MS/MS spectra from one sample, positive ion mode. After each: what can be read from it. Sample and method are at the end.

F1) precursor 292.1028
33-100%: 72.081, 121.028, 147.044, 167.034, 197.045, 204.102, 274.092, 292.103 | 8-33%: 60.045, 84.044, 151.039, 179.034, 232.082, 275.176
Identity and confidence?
The ion is C11H18NO8+. Retention 73 s.
Peak assignments: 292.103 C11H18NO8+ (precursor); 274.092 C11H16NO7+ loss of H2O; 232.082 C9H14NO6+ loss of C2H4O2; 197.045 C9H9O5+ loss of C2H9NO3; 179.034 C9H7O4+ loss of C2H11NO4; 167.034 C8H7O4+ loss of C3H11NO4; 151.039 C8H7O3+ loss of C3H11NO5; 147.044 C9H7O2+ loss of C2H11NO6; 121.028 C7H5O2+ loss of C4H13NO6; 84.044 C4H6NO+; 72.081 C4H10N+; 60.045 C2H6NO+

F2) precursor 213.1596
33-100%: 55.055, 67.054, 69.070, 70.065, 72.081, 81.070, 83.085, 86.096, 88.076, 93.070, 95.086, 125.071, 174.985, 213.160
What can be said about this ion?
The ion is C11H21N2O2+. Retention 71 s.
Peak assignments: 213.160 C11H21N2O2+ (precursor); 125.071 C6H9N2O+ loss of C5H12O; 95.086 C7H11+ loss of C4H10N2O2; 93.070 C7H9+ loss of C4H12N2O2; 88.076 C4H10NO+ loss of C7H11NO; 86.096 C5H12N+ loss of C6H9NO2; 83.085 C6H11+ loss of C5H10N2O2; 81.070 C6H9+ loss of C5H12N2O2; 72.081 C4H10N+ loss of C7H11NO2; 70.065 C4H8N+ loss of C7H13NO2; 69.070 C5H9+ loss of C6H12N2O2; 67.054 C5H7+ loss of C6H14N2O2; 55.055 C4H7+ loss of C7H14N2O2

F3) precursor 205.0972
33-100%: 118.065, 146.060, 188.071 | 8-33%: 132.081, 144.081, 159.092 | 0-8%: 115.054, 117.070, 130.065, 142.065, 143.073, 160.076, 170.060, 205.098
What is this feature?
Putatively Tryptophan (C11H12N2O2, [M+H]+): NC(Cc1c[nH]c2ccccc12)C(=O)O. Class: Indoles and derivatives. Retention 74 s.
Peak assignments: 205.098 C11H13N2O2+ (precursor); 188.071 C11H10NO2+ loss of NH3; 170.060 C11H8NO+ loss of H2O + NH3; 160.076 C10H10NO+ loss of CH3NO; 159.092 C10H11N2+ tryptophan immonium; 146.060 C9H8NO+ loss of C2H5NO; 144.081 C10H10N+ loss of CH3NO2; 142.065 C10H8N+ loss of CH5NO2; 132.081 C9H10N+ (*Cc1c[nH]c2ccccc12); 130.065 C9H8N+ indolylmethyl (quinolinium); 118.065 C8H8N+ (*c1c[nH]c2ccccc12); 117.070 C9H9+ loss of C2H4N2O2; 115.054 C9H7+ loss of C2H6N2O2

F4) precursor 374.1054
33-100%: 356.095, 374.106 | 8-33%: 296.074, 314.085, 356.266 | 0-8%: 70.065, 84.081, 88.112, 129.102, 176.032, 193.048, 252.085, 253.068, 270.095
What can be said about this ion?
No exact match. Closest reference: N-acetylneuraminate, CC(=O)NC1C(O)CC(O)(C(=O)O)OC1C(O)C(O)CO ([M+Na]+ 332.0952), shifted by +42.0106 (+C2H2O). Formula C13H21NO10, [M+Na]+. Treat the relationship as a lead only. Retention 70 s.
Peak assignments: 374.106 C13H21NNaO10+ (precursor); 356.095 C13H19NNaO9+ loss of H2O; 314.085 C11H17NNaO8+ loss of C2H4O2; 296.074 C11H15NNaO7+ loss of C2H6O3; 270.095 C10H17NNaO6+ loss of C3H4O4; 253.068 C10H14NaO6+ loss of C3H7NO4; 252.085 C10H15NNaO5+ loss of C3H6O5; 176.032 C7H7NNaO3+ loss of C6H14O7

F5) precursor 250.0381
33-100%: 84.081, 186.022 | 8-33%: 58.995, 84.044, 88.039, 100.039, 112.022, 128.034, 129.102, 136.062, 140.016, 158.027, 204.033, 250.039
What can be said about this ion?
Tentative composition C8H12NO6S+. Likely class: Carboxylic acids and derivatives. Retention 72 s.
Peak assignments: 250.039 C8H12NO6S+ (precursor); 204.033 C7H10NO4S+ loss of CH2O2; 186.022 C7H8NO3S+ loss of CH2O2 + H2O; 158.027 C6H8NO2S+ loss of C2H4O4; 140.016 C6H6NOS+ loss of C2H6O5; 128.034 C5H6NO3+ loss of C3H6O3S; 112.022 C5H6NS+ loss of C3H6O6; 100.039 C4H6NO2+ loss of C4H6O4S; 88.039 C3H6NO2+ loss of C5H6O4S; 84.081 C5H10N+ loss of C3H2O6S; 84.044 C4H6NO+ loss of C4H6O5S; 58.995 C2H3S+ loss of C6H9NO6
Chance of each structure for C8H11NO6S [M+H]+: 2-(2-carboxyethyl)-1,3-thiazolidine-2,4-dicarboxylic acid, O=C(O)CCC1(C(=O)O)NC(C(=O)O)CS1: 39%; O=C(O)CCC(=NC(CS)C(=O)O)C(=O)O (in silico): 4%; something else: 57%

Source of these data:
Organism or sample type: Mus musculus
Mass spectrometer: Q Exactive
This injection: treatment: Trypanosoma cruzi infection; method: C8 reverse phase, positive mode, Q Exactive ddMS2; setting: ileum; health: Chagas disease; time: 89 days post infection; material: small intestine tissue; distance from anus: 10 cm
Study: Mice GIMap Small-Intestine Positive
